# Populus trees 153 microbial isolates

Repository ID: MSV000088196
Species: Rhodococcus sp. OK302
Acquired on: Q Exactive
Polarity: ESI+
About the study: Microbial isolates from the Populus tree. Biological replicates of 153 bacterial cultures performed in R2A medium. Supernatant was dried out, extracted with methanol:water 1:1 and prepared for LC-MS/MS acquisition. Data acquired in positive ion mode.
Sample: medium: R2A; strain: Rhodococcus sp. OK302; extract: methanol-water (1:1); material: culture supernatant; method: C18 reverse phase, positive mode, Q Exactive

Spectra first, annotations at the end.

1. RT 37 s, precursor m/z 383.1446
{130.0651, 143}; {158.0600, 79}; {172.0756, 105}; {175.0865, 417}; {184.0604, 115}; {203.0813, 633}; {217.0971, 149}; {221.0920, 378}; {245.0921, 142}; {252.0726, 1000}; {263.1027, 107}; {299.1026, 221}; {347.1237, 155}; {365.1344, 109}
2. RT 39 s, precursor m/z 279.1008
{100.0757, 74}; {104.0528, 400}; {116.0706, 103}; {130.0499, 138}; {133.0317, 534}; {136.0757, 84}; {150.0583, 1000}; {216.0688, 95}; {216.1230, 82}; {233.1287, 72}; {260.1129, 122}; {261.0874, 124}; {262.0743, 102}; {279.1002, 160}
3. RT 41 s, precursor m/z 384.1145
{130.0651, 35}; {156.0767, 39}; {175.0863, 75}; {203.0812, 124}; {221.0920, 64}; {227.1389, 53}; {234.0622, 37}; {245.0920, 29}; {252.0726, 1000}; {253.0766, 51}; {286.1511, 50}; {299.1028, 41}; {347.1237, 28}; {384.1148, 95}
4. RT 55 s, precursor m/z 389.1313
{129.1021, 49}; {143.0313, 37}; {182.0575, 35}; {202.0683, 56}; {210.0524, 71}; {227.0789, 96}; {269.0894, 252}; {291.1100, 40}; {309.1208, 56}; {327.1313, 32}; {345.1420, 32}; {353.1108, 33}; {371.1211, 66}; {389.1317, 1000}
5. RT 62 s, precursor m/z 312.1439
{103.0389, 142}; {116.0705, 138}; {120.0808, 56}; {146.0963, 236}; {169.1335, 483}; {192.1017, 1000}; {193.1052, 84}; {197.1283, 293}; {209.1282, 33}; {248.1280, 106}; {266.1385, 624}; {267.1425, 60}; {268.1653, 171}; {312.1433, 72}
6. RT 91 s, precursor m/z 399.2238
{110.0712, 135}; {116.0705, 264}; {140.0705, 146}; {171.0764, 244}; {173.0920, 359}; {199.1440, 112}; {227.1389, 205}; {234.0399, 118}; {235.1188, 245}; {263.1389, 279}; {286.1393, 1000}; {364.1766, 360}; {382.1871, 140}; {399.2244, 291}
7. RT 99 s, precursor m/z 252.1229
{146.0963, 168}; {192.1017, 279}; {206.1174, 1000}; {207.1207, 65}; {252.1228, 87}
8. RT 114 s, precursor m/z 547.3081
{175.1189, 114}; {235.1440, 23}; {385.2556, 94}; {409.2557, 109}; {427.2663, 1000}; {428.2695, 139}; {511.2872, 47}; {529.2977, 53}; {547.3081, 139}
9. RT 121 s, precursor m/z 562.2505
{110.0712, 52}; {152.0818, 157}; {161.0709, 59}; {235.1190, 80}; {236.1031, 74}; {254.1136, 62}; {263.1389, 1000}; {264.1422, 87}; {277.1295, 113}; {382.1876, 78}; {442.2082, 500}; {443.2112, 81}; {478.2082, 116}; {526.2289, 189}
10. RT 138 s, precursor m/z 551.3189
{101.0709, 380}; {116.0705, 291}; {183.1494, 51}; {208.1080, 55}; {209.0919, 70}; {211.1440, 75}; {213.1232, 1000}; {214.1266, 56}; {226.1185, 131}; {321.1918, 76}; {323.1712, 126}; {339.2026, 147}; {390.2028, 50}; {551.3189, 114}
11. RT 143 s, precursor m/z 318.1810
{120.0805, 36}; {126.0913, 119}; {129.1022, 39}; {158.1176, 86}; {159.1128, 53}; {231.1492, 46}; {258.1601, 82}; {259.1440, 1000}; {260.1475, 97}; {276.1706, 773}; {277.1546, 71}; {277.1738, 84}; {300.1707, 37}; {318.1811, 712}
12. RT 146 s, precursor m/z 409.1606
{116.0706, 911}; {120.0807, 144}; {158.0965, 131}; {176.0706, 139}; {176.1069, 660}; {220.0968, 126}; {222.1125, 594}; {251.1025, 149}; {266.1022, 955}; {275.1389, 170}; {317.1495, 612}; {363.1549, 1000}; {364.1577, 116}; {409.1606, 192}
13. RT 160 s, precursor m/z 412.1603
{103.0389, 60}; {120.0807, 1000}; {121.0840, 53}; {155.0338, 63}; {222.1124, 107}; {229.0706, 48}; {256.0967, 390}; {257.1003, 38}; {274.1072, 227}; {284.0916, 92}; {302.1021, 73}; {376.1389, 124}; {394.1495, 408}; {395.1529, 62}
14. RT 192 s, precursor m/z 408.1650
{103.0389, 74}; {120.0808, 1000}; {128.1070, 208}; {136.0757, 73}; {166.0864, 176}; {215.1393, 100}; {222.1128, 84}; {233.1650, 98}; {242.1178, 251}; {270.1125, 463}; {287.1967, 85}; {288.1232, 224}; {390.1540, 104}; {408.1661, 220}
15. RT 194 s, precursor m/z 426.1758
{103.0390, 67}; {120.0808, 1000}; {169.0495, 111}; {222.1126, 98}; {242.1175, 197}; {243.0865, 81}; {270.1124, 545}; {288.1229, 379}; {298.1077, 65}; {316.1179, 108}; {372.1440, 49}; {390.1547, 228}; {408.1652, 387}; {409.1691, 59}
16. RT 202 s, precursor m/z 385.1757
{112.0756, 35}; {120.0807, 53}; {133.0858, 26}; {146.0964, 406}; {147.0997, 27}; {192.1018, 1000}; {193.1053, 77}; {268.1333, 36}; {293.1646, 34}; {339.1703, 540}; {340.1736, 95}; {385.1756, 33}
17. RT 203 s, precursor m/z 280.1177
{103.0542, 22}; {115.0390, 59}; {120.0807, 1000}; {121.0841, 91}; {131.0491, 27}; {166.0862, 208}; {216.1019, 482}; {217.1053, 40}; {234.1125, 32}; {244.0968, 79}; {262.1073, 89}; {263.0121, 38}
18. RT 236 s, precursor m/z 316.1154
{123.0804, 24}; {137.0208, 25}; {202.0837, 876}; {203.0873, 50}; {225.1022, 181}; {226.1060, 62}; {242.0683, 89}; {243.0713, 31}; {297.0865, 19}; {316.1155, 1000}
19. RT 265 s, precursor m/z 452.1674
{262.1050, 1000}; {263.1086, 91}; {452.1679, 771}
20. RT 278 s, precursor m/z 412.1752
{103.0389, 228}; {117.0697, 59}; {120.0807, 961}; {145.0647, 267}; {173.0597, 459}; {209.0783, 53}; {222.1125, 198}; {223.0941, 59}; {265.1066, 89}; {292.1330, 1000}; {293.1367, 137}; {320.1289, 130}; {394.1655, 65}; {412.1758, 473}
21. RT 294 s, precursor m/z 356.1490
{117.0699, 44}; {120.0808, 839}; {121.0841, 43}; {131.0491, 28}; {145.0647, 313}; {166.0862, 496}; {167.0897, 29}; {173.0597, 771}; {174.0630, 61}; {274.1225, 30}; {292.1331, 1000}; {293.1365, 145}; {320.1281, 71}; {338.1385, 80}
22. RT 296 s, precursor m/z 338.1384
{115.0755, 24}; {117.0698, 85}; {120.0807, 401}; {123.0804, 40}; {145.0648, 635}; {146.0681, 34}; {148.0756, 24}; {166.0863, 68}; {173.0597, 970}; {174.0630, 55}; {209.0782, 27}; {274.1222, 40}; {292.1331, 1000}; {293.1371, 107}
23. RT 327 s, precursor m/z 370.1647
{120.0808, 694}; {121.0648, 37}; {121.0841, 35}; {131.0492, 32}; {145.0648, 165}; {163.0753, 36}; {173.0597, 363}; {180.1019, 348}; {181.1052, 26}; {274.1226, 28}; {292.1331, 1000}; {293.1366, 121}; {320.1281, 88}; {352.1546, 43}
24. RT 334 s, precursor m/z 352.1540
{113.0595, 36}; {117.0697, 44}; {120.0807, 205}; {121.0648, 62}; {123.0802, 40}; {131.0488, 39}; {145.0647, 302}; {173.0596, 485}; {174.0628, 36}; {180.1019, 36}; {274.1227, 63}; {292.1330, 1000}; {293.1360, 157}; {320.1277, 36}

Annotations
1 (383.1446): Best ion formula, uncertain: C17H23N2O8+.
Peaks: 365.1344: C17H21N2O7+ (H2O lost); 347.1237: C17H19N2O6+ (2 H2O lost); 299.1026: C16H15N2O4+ (CH8O4 lost); 263.1027: C13H15N2O4+; 252.0726: C8H14NO8+; 245.0921: C13H13N2O3+; 221.0920: C11H13N2O3+; 217.0971: C12H13N2O2+; 203.0813: C11H11N2O2+; 184.0604: C8H10NO4+; 175.0865: C10H11N2O+; 172.0756: C11H10NO+; 158.0600: C10H8NO+; 130.0651: C9H8N+
2 (279.1008): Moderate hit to gamma-Glutamylmethionine, CSCCC(NC(=O)CCC(N)C(=O)O)C(=O)O; C10H18N2O5S as [M+H]+. The formula is firmer than the structure. (Carboxylic acids and derivatives).
Peaks: 279.1002: precursor; 262.0743: C10H16NO5S+ (NH3 lost); 216.0688: C9H14NO3S+ (CH5NO2 lost); 150.0583: C5H12NO2S+; 133.0317: C5H9O2S+; 130.0499: C5H8NO3+; 104.0528: C4H10NS+
3 (384.1145): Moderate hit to S-N6-succinyladenosine, O=C(O)CC(Nc1ncnc2c1ncn2C1OC(CO)C(O)C1O)C(=O)O; C14H17N5O8 as [M+H]+. The formula is firmer than the structure. Class: Purine nucleosides.
Peaks: 384.1148: precursor; 252.0726: C9H10N5O4+; 234.0622: C9H8N5O3+
4 (389.1313): Likely formula C17H22N2O7 ([M+Na]+, ion C17H22N2NaO7+).
Possible structures for C17H22N2O7 [M+Na]+ (probability): O=CC(NC(Cc1c[nH]c2ccccc12)C(=O)O)C(O)C(O)C(O)CO (in silico): 0.07; O=C(O)C(CC1=C2C=CC=CC2N=C1)NCC1(O)OCC(O)C(O)C1O: 0.06; none of these: 0.87
Peaks: 389.1317: precursor; 371.1211: C17H20N2NaO6+ (H2O lost); 345.1420: C16H22N2NaO5+ (CO2 lost); 327.1313: C16H20N2NaO4+ (CH2O3 lost); 309.1208: C16H18N2NaO3+ (CH4O4 lost); 269.0894: C13H14N2NaO3+; 227.0789: C11H12N2NaO2+; 210.0524: C11H9NNaO2+; 202.0683: C6H13NNaO5+; 182.0575: C10H9NNaO+; 143.0313: C4H8NaO4+; 129.1021: C6H13N2O+
5 (312.1439): Likely formula C15H21NO6 ([M+H]+, ion C15H22NO6+). Class: Carboxylic acids and derivatives.
Peaks: 312.1433: precursor; 266.1385: C14H20NO4+ (CH2O2 lost); 248.1280: C14H18NO3+ (CH2O2 + H2O lost); 192.1017: C11H14NO2+; 146.0963: C10H12N+; 120.0808: C8H10N+; 116.0705: C5H10NO2+; 103.0389: C4H7O3+
6 (399.2238): Likely formula C18H30N4O6 ([M+H]+, ion C18H31N4O6+).
Peaks: 399.2244: precursor; 286.1393: C12H20N3O5+; 263.1389: C14H19N2O3+; 227.1389: C11H19N2O3+; 199.1440: C10H19N2O2+; 173.0920: C7H13N2O3+; 171.0764: C7H11N2O3+; 140.0705: C7H10NO2+; 116.0705: C5H10NO2+; 110.0712: C5H8N3+
7 (252.1229): Likely formula C13H17NO4 ([M+H]+, ion C13H18NO4+). Class: Carboxylic acids and derivatives.
Possible structures for C13H17NO4 [M+H]+ (probability): COC(=O)C(C)NC(Cc1ccccc1)C(=O)O (in silico): 0.10; 1-methyl hydrogen 3-phenyl-2(s),2'(s)-iminodipropionate, COC(=O)C(Cc1ccccc1)NC(C)C(=O)O: 0.08; CC(CC(=O)O)NC(Cc1ccccc1)C(=O)O (in silico): 0.04; none of these: 0.78
Peaks: 252.1228: precursor; 206.1174: C12H16NO2+ (CH2O2 lost); 192.1017: C11H14NO2+ (C2H4O2 lost); 146.0963: C10H12N+
8 (547.3081): No confident match or formula.
9 (562.2505): Likely formula C26H35N5O9 ([M+H]+, ion C26H36N5O9+). Class: Carboxylic acids and derivatives.
Peaks: 526.2289: C26H32N5O7+ (2 H2O lost); 382.1876: C20H24N5O3+; 263.1389: C14H19N2O3+; 254.1136: C11H16N3O4+; 236.1031: C11H14N3O3+; 235.1190: C11H15N4O2+; 161.0709: C9H9N2O+; 152.0818: C7H10N3O+; 110.0712: C5H8N3+
10 (551.3189): Likely formula C26H42N6O7 ([M+H]+, ion C26H43N6O7+). Class: Polypeptides.
Peaks: 551.3189: precursor; 390.2028: C20H28N3O5+; 339.2026: C16H27N4O4+; 323.1712: C15H23N4O4+; 226.1185: C10H16N3O3+; 213.1232: C10H17N2O3+; 211.1440: C11H19N2O2+; 209.0919: C10H13N2O3+; 208.1080: C10H14N3O2+; 183.1494: C10H19N2O+; 116.0705: C5H10NO2+; 101.0709: C4H9N2O+
11 (318.1810): Likely formula C17H23N3O3 ([M+H]+, ion C17H24N3O3+). Class: Carboxylic acids and derivatives.
Possible structures for C17H23N3O3 [M+H]+ (probability): CC(=O)NCCCCC1NC(=O)C(Cc2ccccc2)NC1=O (in silico): 0.17; none of these: 0.83
Peaks: 318.1811: precursor; 277.1546: C15H21N2O3+ (C2H3N lost); 276.1706: C15H22N3O2+ (C2H2O lost); 259.1440: C15H19N2O2+ (C2H5NO lost); 258.1601: C15H20N3O+ (C2H4O2 lost); 231.1492: C14H19N2O+ (C3H5NO2 lost); 159.1128: C7H15N2O2+; 158.1176: C8H16NO2+; 126.0913: C7H12NO+
12 (409.1606): Likely formula C19H24N2O8 ([M+H]+, ion C19H25N2O8+). Class: Carboxylic acids and derivatives.
Peaks: 409.1606: precursor; 363.1549: C18H23N2O6+ (CH2O2 lost); 317.1495: C17H21N2O4+ (C2H4O4 lost); 275.1389: C15H19N2O3+; 266.1022: C13H16NO5+; 251.1025: C12H15N2O4+; 222.1125: C12H16NO3+; 220.0968: C12H14NO3+; 176.1069: C11H14NO+; 176.0706: C10H10NO2+; 158.0965: C11H12N+; 120.0807: C8H10N+; 116.0706: C5H10NO2+
13 (412.1603): Likely formula C19H25NO9 ([M+H]+, ion C19H26NO9+).
Peaks: 394.1495: C19H24NO8+ (H2O lost); 376.1389: C19H22NO7+ (2 H2O lost); 302.1021: C16H16NO5+; 284.0916: C16H14NO4+; 274.1072: C15H16NO4+; 229.0706: C10H13O6+; 222.1124: C12H16NO3+; 155.0338: C7H7O4+; 120.0807: C8H10N+; 103.0389: C4H7O3+
14 (408.1650): Likely formula C20H25NO8 ([M+H]+, ion C20H26NO8+). Class: Carboxylic acids and derivatives.
Peaks: 408.1661: precursor; 390.1540: C20H24NO7+ (H2O lost); 288.1232: C16H18NO4+; 270.1125: C16H16NO3+; 242.1178: C15H16NO2+; 222.1128: C12H16NO3+; 166.0864: C9H12NO2+; 136.0757: C8H10NO+; 128.1070: C7H14NO+; 120.0808: C8H10N+; 103.0389: C4H7O3+
15 (426.1758): Likely formula C20H27NO9 ([M+H]+, ion C20H28NO9+). Class: Carboxylic acids and derivatives.
Peaks: 408.1652: C20H26NO8+ (H2O lost); 390.1547: C20H24NO7+ (2 H2O lost); 372.1440: C20H22NO6+ (3 H2O lost); 316.1179: C17H18NO5+; 298.1077: C17H16NO4+; 288.1229: C16H18NO4+; 243.0865: C11H15O6+; 242.1175: C15H16NO2+; 222.1126: C12H16NO3+; 169.0495: C8H9O4+; 120.0808: C8H10N+; 103.0390: C4H7O3+
16 (385.1757): Likely formula C21H24N2O5 ([M+H]+, ion C21H25N2O5+). Class: Carboxylic acids and derivatives.
Possible structures for C21H24N2O5 [M+H]+ (probability): CC(NC(Cc1ccccc1)C(=O)O)C(=O)NC(Cc1ccccc1)C(=O)O (in silico): 0.16; CC(NC(Cc1ccccc1)C(=O)NC(Cc1ccccc1)C(=O)O)C(=O)O (in silico): 0.03; none of these: 0.81
Peaks: 385.1756: precursor; 339.1703: C20H23N2O3+ (CH2O2 lost); 192.1018: C11H14NO2+; 146.0964: C10H12N+; 120.0807: C8H10N+
17 (280.1177): Level 3: related to the [M+H]+ ion of a known compound, CCC(=O)NC(Cc1ccccc1)C(=O)O, with +C2H2O2 (+58.0055 Da). 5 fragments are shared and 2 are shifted. So [M+H]+ of C14H17NO5. The link is tentative.
Peaks: 234.1125: C13H16NO3+ (CH2O2 lost); 166.0862: C9H12NO2+; 131.0491: C9H7O+; 120.0807: C8H10N+; 115.0390: C5H7O3+; 103.0542: C8H7+
18 (316.1154): Likely formula C15H19NO5 ([M+Na]+, ion C15H19NNaO5+).
Peaks: 316.1155: precursor; 202.0837: C10H13NNaO2+
19 (452.1674): Likely formula C23H27NO7 ([M+Na]+, ion C23H27NNaO7+). Class: Carboxylic acids and derivatives. Another ion of the same compound would help confirm this.
Peaks: 452.1679: precursor; 262.1050: C12H17NNaO4+
20 (412.1752): Composition C23H26NO6+; not identified further.
Peaks: 412.1758: precursor; 394.1655: C23H24NO5+ (H2O lost); 320.1289: C20H18NO3+ (C3H8O3 lost); 292.1330: C19H18NO2+; 265.1066: C14H17O5+; 222.1125: C12H16NO3+; 173.0597: C11H9O2+; 145.0647: C10H9O+; 120.0807: C8H10N+; 117.0697: C9H9+; 103.0389: C4H7O3+
21 (356.1490): Likely formula C20H21NO5 ([M+H]+, ion C20H22NO5+). Class: Carboxylic acids and derivatives.
Possible structures for C20H21NO5 [M+H]+ (probability): O=C(O)CC(Cc1ccccc1)C(=O)NC(Cc1ccccc1)C(=O)O (in silico): 0.07; O=C(CC(Cc1ccccc1)C(=O)O)NC(Cc1ccccc1)C(=O)O (in silico): 0.05; none of these: 0.88
Peaks: 338.1385: C20H20NO4+ (H2O lost); 320.1281: C20H18NO3+ (2 H2O lost); 292.1331: C19H18NO2+ (CH2O2 + H2O lost); 173.0597: C11H9O2+; 166.0862: C9H12NO2+; 145.0647: C10H9O+; 120.0808: C8H10N+; 117.0699: C9H9+
22 (338.1384): Composition C20H20NO4+; not identified further. Class: Carboxylic acids and derivatives.
Peaks: 292.1331: C19H18NO2+ (CH2O2 lost); 274.1222: C19H16NO+ (CH2O2 + H2O lost); 173.0597: C11H9O2+; 166.0863: C9H12NO2+; 145.0648: C10H9O+; 123.0804: C8H11O+; 120.0807: C8H10N+; 117.0698: C9H9+
23 (370.1647): Composition C21H24NO5+; not identified further. Class: Carboxylic acids and derivatives.
Peaks: 352.1546: C21H22NO4+ (H2O lost); 320.1281: C20H18NO3+ (CH6O2 lost); 292.1331: C19H18NO2+ (C2H6O3 lost); 180.1019: C10H14NO2+; 173.0597: C11H9O2+; 145.0648: C10H9O+; 120.0808: C8H10N+
24 (352.1540): Composition C21H22NO4+; not identified further. Class: Carboxylic acids and derivatives.
Peaks: 292.1330: C19H18NO2+ (C2H4O2 lost); 274.1227: C19H16NO+ (C2H6O3 lost); 173.0596: C11H9O2+; 145.0647: C10H9O+; 121.0648: C8H9O+; 120.0807: C8H10N+; 117.0697: C9H9+
